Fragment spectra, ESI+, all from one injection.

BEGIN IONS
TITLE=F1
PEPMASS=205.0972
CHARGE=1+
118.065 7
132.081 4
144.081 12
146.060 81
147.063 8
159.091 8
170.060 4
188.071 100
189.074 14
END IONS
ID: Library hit: Tryptophan; C11H12N2O2; [M+H]+; NC(Cc1c[nH]c2ccccc12)C(=O)O. Could also be O=C(O)CNCc1c[nH]c2ccccc12. Compound class: Organoheterocyclic compounds > Indoles and derivatives. Observed at 1.0 min.
Peak assignments: 188.071 C11H10NO2+ (NH3 lost); 170.060 C11H8NO+ (H2O + NH3 lost); 159.091 C10H11N2+ (CH2O2 lost); 146.060 C9H8NO+ (C2H5NO lost); 144.081 C10H10N+ (CH3NO2 lost); 132.081 C9H10N+ (C2H3NO2 lost); 118.065 C8H8N+ (C3H5NO2 lost)

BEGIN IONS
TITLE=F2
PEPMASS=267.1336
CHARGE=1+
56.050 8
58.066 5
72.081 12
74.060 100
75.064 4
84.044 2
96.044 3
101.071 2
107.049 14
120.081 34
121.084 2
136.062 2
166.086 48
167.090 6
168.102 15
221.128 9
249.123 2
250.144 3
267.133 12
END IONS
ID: Putatively H-Thr-Phe-OH (C13H18N2O4, [M+H]+): CC(O)C(N)C(=O)NC(Cc1ccccc1)C(=O)O. Compound class: Carboxylic acids and derivatives. Observed at 1.0 min.
Peak assignments: 267.133 precursor; 249.123 C13H17N2O3+ (H2O lost); 221.128 C12H17N2O2+ (CH2O2 lost); 166.086 C9H12NO2+ (*NC(Cc1ccccc1)C(=O)O); 120.081 C8H10N+ phenylalanine immonium; 101.071 C4H9N2O+; 84.044 C4H6NO+; 74.060 C3H8NO+; 72.081 C4H10N+; 58.066 C3H8N+; 56.050 C3H6N+

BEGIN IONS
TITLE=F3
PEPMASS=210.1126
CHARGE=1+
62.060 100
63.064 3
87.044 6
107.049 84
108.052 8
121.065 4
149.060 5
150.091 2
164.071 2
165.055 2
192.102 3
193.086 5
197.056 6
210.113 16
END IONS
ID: C11H16NO3+; most likely C11H15NO3 as [M+H]+. No structure assigned. (p = 0.99). Observed at 1.2 min.
Peak assignments: 210.113 precursor; 193.086 C11H13O3+ (NH3 lost); 149.060 C9H9O2+ (C2H7NO lost); 121.065 C8H9O+ (C3H7NO2 lost); 107.049 C7H7O+; 87.044 C4H7O2+; 62.060 C2H8NO+
Structure candidates for C11H15NO3 [M+H]+, most likely first: N-(2-hydroxyethyl)-3-(4-hydroxyphenyl)propanamide, O=C(CCc1ccc(O)cc1)NCCO 0.28; NCCOC(=O)CCc1ccc(O)cc1 (in silico) 0.11; none of these 0.61

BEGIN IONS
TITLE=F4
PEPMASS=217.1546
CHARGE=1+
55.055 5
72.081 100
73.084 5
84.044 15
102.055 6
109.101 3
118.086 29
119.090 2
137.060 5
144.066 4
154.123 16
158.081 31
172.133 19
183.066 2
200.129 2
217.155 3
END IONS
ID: C10H21N2O3+; most likely C10H20N2O3 as [M+H]+. No structure assigned. Likely class: Carboxylic acids and derivatives. (p = 0.95). Observed at 1.2 min.
Peak assignments: 217.155 precursor; 172.133 C9H18NO2+ (CH3NO lost); 158.081 C7H12NO3+ (C3H9N lost); 154.123 C9H16NO+ (CH5NO2 lost); 118.086 C5H12NO2+ (C5H9NO lost); 102.055 C4H8NO2+; 84.044 C4H6NO+; 72.081 C4H10N+; 55.055 C4H7+

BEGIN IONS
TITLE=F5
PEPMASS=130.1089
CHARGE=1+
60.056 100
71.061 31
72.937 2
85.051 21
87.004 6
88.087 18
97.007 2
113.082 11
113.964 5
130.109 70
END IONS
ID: C4H12N5+; most likely C4H11N5 as [M+H]+. No structure assigned. Likely class: Organonitrogen compounds. (p = 0.98). Observed at 1.3 min.
Peak assignments: 130.109 precursor; 113.082 C4H9N4+ (NH3 lost); 88.087 C3H10N3+ (CH2N2 lost); 71.061 C3H7N2+ (CH5N3 lost)

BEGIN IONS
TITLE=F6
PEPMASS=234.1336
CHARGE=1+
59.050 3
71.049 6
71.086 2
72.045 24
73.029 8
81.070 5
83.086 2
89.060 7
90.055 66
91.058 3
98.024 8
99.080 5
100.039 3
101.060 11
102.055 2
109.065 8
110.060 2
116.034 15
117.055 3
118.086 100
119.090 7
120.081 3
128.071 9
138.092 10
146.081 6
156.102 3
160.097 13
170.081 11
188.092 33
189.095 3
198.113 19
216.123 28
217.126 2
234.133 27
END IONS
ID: C10H20NO5+; most likely C10H19NO5 as [M+H]+. No structure assigned. Likely class: Carboxylic acids and derivatives. (p = 0.96). Observed at 1.4 min.
Peak assignments: 234.133 precursor; 216.123 C10H18NO4+ (H2O lost); 198.113 C10H16NO3+ (2 H2O lost); 188.092 C8H14NO4+ (C2H6O lost); 170.081 C8H12NO3+ (C2H8O2 lost); 160.097 C7H14NO3+ (C3H6O2 lost); 146.081 C6H12NO3+ (C4H8O2 lost); 138.092 C8H12NO+ (C2H8O4 lost); 128.071 C6H10NO2+; 118.086 C5H12NO2+; 116.034 C4H6NO3+; 109.065 C7H9O+; 101.060 C5H9O2+; 99.080 C6H11O+; 98.024 C4H4NO2+; 90.055 C3H8NO2+; 89.060 C4H9O2+; 81.070 C6H9+; 73.029 C3H5O2+; 72.045 C3H6NO+; 71.049 C4H7O+

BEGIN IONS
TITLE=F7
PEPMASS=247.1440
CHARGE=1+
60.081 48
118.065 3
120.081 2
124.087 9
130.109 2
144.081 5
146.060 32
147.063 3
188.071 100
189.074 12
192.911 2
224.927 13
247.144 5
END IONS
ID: Putatively Hypaphorine (C14H18N2O2, [M+H]+): C[N+](C)(C)C(Cc1c[nH]c2ccccc12)C(=O)[O-]. Class: Carboxylic acids and derivatives. Observed at 1.5 min.
Peak assignments: 247.144 precursor; 188.071 C11H10NO2+ (C3H9N lost); 146.060 C9H8NO+; 144.081 C10H10N+; 118.065 C8H8N+ (*c1c[nH]c2ccccc12); 60.081 C3H10N+ protonated trimethylamine

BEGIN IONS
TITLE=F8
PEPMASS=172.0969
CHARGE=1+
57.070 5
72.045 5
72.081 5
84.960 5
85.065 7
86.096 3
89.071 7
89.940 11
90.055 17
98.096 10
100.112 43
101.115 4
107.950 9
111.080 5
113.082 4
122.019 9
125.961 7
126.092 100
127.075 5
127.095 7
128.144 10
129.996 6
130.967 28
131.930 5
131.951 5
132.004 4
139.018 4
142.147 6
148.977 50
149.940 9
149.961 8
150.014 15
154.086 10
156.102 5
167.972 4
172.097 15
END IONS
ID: C8H14NO3+; most likely C8H13NO3 as [M+H]+. No structure assigned. (p = 0.92). Observed at 1.6 min.
Peak assignments: 172.097 precursor; 154.086 C8H12NO2+ (H2O lost); 127.075 C7H11O2+ (CH3NO lost); 126.092 C7H12NO+ (CH2O2 lost); 111.080 C7H11O+ (CH3NO2 lost); 100.112 C6H14N+ (C2O3 lost); 98.096 C6H12N+ (C2H2O3 lost); 90.055 C3H8NO2+ (C5H6O lost); 85.065 C5H9O+ (C3H5NO2 lost); 72.081 C4H10N+; 72.045 C3H6NO+; 57.070 C4H9+

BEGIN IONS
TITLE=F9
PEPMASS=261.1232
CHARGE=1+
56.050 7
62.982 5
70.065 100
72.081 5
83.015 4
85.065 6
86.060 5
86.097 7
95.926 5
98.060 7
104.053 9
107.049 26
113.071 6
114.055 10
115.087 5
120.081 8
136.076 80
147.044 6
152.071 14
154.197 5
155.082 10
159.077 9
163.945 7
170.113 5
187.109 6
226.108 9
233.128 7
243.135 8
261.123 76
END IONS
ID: Level 3: C14H16N2O3 | [M+H]+ | cyclo(tyrosyl-prolyl) or isomer | O=C1C(Cc2ccc(O)cc2)N=C(O)C2CCCN12. Class: Organic acids and derivatives > Carboxylic acids and derivatives. Observed at 1.6 min.
Peak assignments: 261.123 precursor; 233.128 C13H17N2O2+ (CO lost); 155.082 C7H11N2O2+; 147.044 C9H7O2+; 136.076 C8H10NO+; 113.071 C5H9N2O+; 107.049 C7H7O+; 98.060 C5H8NO+; 70.065 C4H8N+

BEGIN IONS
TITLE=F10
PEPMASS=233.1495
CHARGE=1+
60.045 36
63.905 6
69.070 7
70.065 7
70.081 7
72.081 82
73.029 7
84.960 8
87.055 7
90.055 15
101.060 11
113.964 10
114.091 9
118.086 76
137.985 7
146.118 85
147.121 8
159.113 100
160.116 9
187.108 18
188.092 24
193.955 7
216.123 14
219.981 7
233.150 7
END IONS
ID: Composition C10H21N2O4+; not identified further. Likely class: Carboxylic acids and derivatives. (p = 0.99). Observed at 1.7 min.
Peak assignments: 233.150 precursor; 216.123 C10H18NO4+ (NH3 lost); 188.092 C8H14NO4+ (C2H7N lost); 187.108 C8H15N2O3+ (C2H6O lost); 159.113 C7H15N2O2+ (C3H6O2 lost); 146.118 C7H16NO2+ (C3H5NO2 lost); 118.086 C5H12NO2+; 114.091 C6H12NO+; 101.060 C5H9O2+; 90.055 C3H8NO2+; 87.055 C3H7N2O+; 73.029 C3H5O2+; 72.081 C4H10N+; 70.065 C4H8N+; 69.070 C5H9+; 60.045 C2H6NO+

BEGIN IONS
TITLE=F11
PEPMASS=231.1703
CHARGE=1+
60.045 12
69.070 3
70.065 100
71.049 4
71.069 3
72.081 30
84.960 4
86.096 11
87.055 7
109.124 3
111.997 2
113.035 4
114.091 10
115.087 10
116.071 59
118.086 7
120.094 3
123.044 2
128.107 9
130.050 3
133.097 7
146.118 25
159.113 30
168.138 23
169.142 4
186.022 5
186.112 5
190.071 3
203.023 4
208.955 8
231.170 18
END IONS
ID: C11H23N2O3+; most likely C11H22N2O3 as [M+H]+. No structure assigned. Likely class: Carboxylic acids and derivatives. (p = 0.94). Observed at 1.7 min.
Peak assignments: 231.170 precursor; 186.112 C9H16NO3+ (C2H7N lost); 168.138 C10H18NO+ (CH5NO2 lost); 159.113 C7H15N2O2+ (C4H8O lost); 146.118 C7H16NO2+ (C4H7NO lost); 133.097 C5H13N2O2+ (C6H10O lost); 128.107 C7H14NO+; 118.086 C5H12NO2+; 116.071 C5H10NO2+; 115.087 C5H11N2O+; 114.091 C6H12NO+; 87.055 C3H7N2O+; 86.096 C5H12N+; 72.081 C4H10N+; 70.065 C4H8N+; 60.045 C2H6NO+

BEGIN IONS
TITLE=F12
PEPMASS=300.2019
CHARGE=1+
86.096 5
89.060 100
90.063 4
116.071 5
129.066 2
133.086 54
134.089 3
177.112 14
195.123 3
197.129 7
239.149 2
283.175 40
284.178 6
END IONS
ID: Hexaethylene glycol, OCCOCCOCCOCCOCCOCCO; C12H26O7, [M+NH4]+. No standard was run. Likely class: Organooxygen compounds. (p = 0.93). Observed at 1.8 min.
Peak assignments: 283.175 C12H27O7+ (NH3 lost); 133.086 C6H13O3+ (*CCOCCOCCO); 89.060 C4H9O2+ (*CCOCCO)
Structure candidates for C12H26O7 [M+NH4]+, most likely first: Hexaethylene glycol, OCCOCCOCCOCCOCCOCCO 0.93; none of these 0.07

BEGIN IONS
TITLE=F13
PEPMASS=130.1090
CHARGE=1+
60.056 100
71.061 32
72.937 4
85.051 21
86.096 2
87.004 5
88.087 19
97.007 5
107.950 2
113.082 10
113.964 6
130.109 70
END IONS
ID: C4H12N5+; most likely C4H11N5 as [M+H]+. No structure assigned. Likely class: Organonitrogen compounds. (p = 0.98). Observed at 1.9 min.
Peak assignments: 130.109 precursor; 113.082 C4H9N4+ (NH3 lost); 88.087 C3H10N3+ (CH2N2 lost); 71.061 C3H7N2+ (CH5N3 lost)

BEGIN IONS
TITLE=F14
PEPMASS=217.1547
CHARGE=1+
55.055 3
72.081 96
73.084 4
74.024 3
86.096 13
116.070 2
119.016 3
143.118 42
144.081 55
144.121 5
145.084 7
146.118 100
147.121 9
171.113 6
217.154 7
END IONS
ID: C10H21N2O3+; most likely C10H20N2O3 as [M+H]+. No structure assigned. Likely class: Carboxylic acids and derivatives. (p = 0.95). Observed at 1.9 min.
Peak assignments: 217.154 precursor; 171.113 C8H15N2O2+ (C2H6O lost); 146.118 C7H16NO2+ (C3H5NO lost); 143.118 C7H15N2O+ (C3H6O2 lost); 86.096 C5H12N+; 72.081 C4H10N+
Structure candidates for C10H20N2O3 [M+H]+, most likely first: Valylvaline, CC(C)C(N)C(=O)NC(C(=O)O)C(C)C 0.17; none of these 0.83

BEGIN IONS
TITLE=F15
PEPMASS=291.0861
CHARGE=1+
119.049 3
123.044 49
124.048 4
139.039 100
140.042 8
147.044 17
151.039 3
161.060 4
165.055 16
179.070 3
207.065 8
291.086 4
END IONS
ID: epicatechin, C15H14O6, [M+H]+, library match (level 2). SMILES Oc1cc(O)c2c(c1)OC(c1ccc(O)c(O)c1)C(O)C2 The isomer 3`,4,4`,5,7-Pentahydroxyflavan (Oc1cc(O)c2c(c1)OC(c1ccc(O)c(O)c1)CC2O) fits about as well. (Phenylpropanoids and polyketides / Flavonoids). Observed at 2.0 min.
Peak assignments: 291.086 precursor; 207.065 C11H11O4+ (C4H4O2 lost); 179.070 C10H11O3+; 165.055 C9H9O3+; 161.060 C10H9O2+; 151.039 C8H7O3+; 147.044 C9H7O2+; 139.039 C7H7O3+; 123.044 C7H7O2+; 119.049 C8H7O+

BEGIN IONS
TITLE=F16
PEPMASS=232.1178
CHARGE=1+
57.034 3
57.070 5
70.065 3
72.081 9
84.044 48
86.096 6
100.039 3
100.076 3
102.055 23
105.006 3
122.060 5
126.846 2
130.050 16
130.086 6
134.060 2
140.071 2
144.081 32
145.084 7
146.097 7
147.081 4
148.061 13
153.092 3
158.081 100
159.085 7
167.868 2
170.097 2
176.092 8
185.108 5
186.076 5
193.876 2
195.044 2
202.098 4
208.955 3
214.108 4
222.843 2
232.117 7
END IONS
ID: C10H18NO5+; most likely C10H17NO5 as [M+H]+. No structure assigned. Likely class: Carboxylic acids and derivatives. (p = 0.98). Observed at 2.0 min.
Peak assignments: 232.117 precursor; 186.076 C8H12NO4+ (C2H6O lost); 176.092 C7H14NO4+ (C3H4O lost); 158.081 C7H12NO3+ (C3H6O2 lost); 148.061 C5H10NO4+ (C5H8O lost); 130.086 C6H12NO2+; 130.050 C5H8NO3+; 122.060 C7H8NO+; 102.055 C4H8NO2+; 86.096 C5H12N+; 84.044 C4H6NO+; 72.081 C4H10N+; 57.070 C4H9+

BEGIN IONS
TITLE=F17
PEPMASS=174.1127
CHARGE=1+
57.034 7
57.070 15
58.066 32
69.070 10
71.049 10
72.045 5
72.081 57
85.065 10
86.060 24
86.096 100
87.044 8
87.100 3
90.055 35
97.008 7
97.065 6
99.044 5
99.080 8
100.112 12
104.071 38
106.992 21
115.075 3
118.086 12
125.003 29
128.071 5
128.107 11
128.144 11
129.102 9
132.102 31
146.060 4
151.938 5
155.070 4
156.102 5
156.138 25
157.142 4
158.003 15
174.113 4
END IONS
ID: C8H16NO3+; most likely C8H15NO3 as [M+H]+. No structure assigned. (p = 0.99). Observed at 2.0 min.
Peak assignments: 174.113 precursor; 156.102 C8H14NO2+ (H2O lost); 132.102 C6H14NO2+ (C2H2O lost); 128.107 C7H14NO+ (CH2O2 lost); 128.071 C6H10NO2+ (C2H6O lost); 118.086 C5H12NO2+ (C3H4O lost); 104.071 C4H10NO2+ (C4H6O lost); 100.112 C6H14N+ (C2H2O3 lost); 99.080 C6H11O+ (C2H5NO2 lost); 99.044 C5H7O2+ (C3H9NO lost); 97.065 C6H9O+ (C2H7NO2 lost); 90.055 C3H8NO2+ (C5H8O lost); 87.044 C4H7O2+ (C4H9NO lost); 86.096 C5H12N+ (C3H4O3 lost); 86.060 C4H8NO+ (C4H8O2 lost); 85.065 C5H9O+ (C3H7NO2 lost); 72.081 C4H10N+; 72.045 C3H6NO+; 71.049 C4H7O+; 69.070 C5H9+; 58.066 C3H8N+; 57.070 C4H9+; 57.034 C3H5O+

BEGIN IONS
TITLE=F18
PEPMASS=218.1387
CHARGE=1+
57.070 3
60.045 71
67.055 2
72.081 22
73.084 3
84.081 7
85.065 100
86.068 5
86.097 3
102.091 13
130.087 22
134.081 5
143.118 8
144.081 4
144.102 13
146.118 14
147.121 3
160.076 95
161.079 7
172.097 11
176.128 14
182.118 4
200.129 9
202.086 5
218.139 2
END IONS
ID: Composition C10H20NO4+; not identified further. (p = 1.00). Observed at 2.0 min.
Peak assignments: 218.139 precursor; 200.129 C10H18NO3+ (H2O lost); 182.118 C10H16NO2+ (2 H2O lost); 176.128 C8H18NO3+ (C2H2O lost); 172.097 C8H14NO3+ (C2H6O lost); 146.118 C7H16NO2+ (C3H4O2 lost); 144.102 C7H14NO2+ (C3H6O2 lost); 134.081 C5H12NO3+ (C5H8O lost); 130.087 C6H12NO2+ (C4H8O2 lost); 102.091 C5H12NO+; 85.065 C5H9O+; 84.081 C5H10N+; 72.081 C4H10N+; 60.045 C2H6NO+

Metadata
Sample origin: Homo sapiens
Acquired on: Q Exactive
This injection: material: stool; clinical group: schizophrenia; method: positive mode, Q Exactive
Dataset: Schizophrenia and aging study
